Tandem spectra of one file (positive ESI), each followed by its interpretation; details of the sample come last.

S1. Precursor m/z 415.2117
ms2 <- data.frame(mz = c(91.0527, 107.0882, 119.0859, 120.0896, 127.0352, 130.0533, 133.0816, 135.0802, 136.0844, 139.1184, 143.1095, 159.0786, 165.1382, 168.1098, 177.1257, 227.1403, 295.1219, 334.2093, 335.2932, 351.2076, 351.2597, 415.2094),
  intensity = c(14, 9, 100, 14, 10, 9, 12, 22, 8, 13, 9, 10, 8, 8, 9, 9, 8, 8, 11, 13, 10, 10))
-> Composition C24H31O6+; not identified further. Estimated probability 0.91. Observed at 5.4 min.
Peak assignments: 415.2094 precursor; 177.1257 C12H17O+; 135.0802 C9H11O+; 119.0859 C9H11+; 91.0527 C7H7+

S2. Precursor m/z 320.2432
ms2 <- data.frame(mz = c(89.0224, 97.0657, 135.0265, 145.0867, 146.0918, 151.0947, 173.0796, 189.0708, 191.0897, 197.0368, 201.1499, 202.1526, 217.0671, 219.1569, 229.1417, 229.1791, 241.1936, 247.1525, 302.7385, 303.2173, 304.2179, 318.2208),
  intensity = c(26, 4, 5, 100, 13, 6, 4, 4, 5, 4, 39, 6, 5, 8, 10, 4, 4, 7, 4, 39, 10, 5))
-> C16H34NO5+; most likely C16H30O5 as [M+NH4]+. No structure assigned. Estimated probability 0.95. Observed at 6.9 min.
Peak assignments: 303.2173 C16H31O5+ (NH3 lost); 247.1525 C12H23O5+ (C4H11N lost); 229.1791 C13H25O3+ (C3H9NO2 lost); 219.1569 C11H23O4+; 201.1499 C11H21O3+; 191.0897 C8H15O5+; 145.0867 C7H13O3+; 97.0657 C6H9O+; 89.0224 C3H5O3+

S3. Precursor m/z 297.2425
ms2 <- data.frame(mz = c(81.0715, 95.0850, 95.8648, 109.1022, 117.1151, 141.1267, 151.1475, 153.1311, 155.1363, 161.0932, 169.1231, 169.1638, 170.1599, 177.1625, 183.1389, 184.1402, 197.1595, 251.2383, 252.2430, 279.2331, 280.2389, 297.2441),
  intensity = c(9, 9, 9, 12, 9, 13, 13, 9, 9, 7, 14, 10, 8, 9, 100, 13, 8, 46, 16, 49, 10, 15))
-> Composition C18H33O3+; not identified further. Estimated probability 0.99. Observed at 6.6 min.
Peak assignments: 297.2441 precursor; 279.2331 C18H31O2+ (H2O lost); 251.2383 C17H31O+ (CH2O2 lost); 183.1389 C11H19O2+; 177.1625 C13H21+; 169.1231 C10H17O2+; 151.1475 C11H19+; 141.1267 C9H17O+; 109.1022 C8H13+; 95.0850 C7H11+

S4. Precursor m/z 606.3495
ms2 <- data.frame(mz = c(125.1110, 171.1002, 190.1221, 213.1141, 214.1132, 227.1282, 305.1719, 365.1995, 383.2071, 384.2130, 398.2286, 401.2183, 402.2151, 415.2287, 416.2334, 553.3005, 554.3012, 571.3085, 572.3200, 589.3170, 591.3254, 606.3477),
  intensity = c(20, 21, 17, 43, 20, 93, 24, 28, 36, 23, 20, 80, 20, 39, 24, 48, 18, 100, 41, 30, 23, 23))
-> Composition C29H52NO12+; not identified further. Class: Glycerolipids. Estimated probability 0.98. Observed at 5.2 min.
Peak assignments: 606.3477 precursor; 589.3170 C29H49O12+ (NH3 lost); 571.3085 C29H47O11+ (H2O + NH3 lost); 553.3005 C29H45O10+ (2 H2O + NH3 lost); 415.2287 C21H35O8+; 402.2151 C19H32NO8+; 401.2183 C20H33O8+; 383.2071 C20H31O7+; 305.1719 C18H25O4+; 227.1282 C12H19O4+; 190.1221 C12H16NO+; 171.1002 C9H15O3+

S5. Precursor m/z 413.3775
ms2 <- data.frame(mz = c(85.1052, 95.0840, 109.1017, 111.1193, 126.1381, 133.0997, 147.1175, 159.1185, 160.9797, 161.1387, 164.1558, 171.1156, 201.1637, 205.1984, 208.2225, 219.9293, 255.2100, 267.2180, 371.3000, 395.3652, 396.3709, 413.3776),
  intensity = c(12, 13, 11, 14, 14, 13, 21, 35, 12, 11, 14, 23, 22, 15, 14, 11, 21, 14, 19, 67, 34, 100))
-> Composition C29H49O+; not identified further. Estimated probability 0.99. Observed at 8.2 min.
Peak assignments: 413.3776 precursor; 395.3652 C29H47+ (H2O lost); 255.2100 C19H27+; 201.1637 C15H21+; 171.1156 C13H15+; 147.1175 C11H15+; 133.0997 C10H13+; 109.1017 C8H13+; 95.0840 C7H11+
Candidates for C29H48O [M+H]+, with the chance of each: 0.07 24-Methylenelophenol, C=C(CCC(C)C1CCC2C3=CCC4C(C)C(O)CCC4(C)C3CCC21C)C(C)C; 0.05 4,4-dimethyl-8,14-cholestadien-3beta-ol, CC(C)CCCC(C)C1CC=C2C3=C(CCC21C)C1(C)CCC(O)C(C)(C)C1CC3; 0.04 CC(C)=CCCC(C)C1CCC2C3=C(CCC21C)C1(C)CC(C)(C)C(O)CC1CC3; 0.84 something else

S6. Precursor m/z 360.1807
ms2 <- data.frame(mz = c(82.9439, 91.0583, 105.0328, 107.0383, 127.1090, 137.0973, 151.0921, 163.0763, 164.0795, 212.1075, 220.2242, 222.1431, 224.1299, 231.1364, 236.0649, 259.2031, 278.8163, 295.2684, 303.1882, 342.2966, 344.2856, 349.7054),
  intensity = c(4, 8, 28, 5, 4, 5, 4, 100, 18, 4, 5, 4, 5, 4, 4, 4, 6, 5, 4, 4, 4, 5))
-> Composition C20H26NO5+; not identified further. Estimated probability 0.93. Observed at 6.2 min.
Peak assignments: 224.1299 C12H18NO3+; 212.1075 C14H14NO+; 163.0763 C10H11O2+; 137.0973 C9H13O+; 105.0328 C7H5O+

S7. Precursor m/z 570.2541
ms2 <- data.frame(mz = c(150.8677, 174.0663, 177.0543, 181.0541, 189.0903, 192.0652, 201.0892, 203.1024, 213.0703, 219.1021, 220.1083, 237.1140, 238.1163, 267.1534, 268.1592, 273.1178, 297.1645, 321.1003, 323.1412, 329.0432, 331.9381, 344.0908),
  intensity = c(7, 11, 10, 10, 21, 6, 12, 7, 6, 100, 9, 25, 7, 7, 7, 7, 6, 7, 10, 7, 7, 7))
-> Composition C27H40NO12+; not identified further. Estimated probability 0.91. Observed at 2.8 min.
Peak assignments: 321.1003 C9H21O12+; 297.1645 C23H21+; 273.1178 C9H21O9+; 219.1021 C13H15O3+; 213.0703 C17H9+; 201.0892 C13H13O2+; 192.0652 C10H10NO3+; 189.0903 C12H13O2+; 177.0543 C10H9O3+

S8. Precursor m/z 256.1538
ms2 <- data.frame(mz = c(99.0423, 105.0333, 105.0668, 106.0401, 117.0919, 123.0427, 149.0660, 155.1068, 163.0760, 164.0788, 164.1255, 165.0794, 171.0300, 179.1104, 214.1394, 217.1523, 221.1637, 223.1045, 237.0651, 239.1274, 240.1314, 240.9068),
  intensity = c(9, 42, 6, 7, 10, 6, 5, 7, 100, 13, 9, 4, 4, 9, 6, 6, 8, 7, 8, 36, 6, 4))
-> C13H22NO4+; most likely C13H18O4 as [M+NH4]+. No structure assigned. Class: Benzene and substituted derivatives. Estimated probability 0.94. Observed at 4.2 min.
Peak assignments: 239.1274 C13H19O4+ (NH3 lost); 163.0760 C10H11O2+ (C3H11NO2 lost); 155.1068 C9H15O2+; 123.0427 C7H7O2+; 117.0919 C6H13O2+; 105.0333 C7H5O+

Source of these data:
Mass spectrometer: maXis
This injection: run type: blank; method: C18 positive ESI, maXis Q-TOF
Title: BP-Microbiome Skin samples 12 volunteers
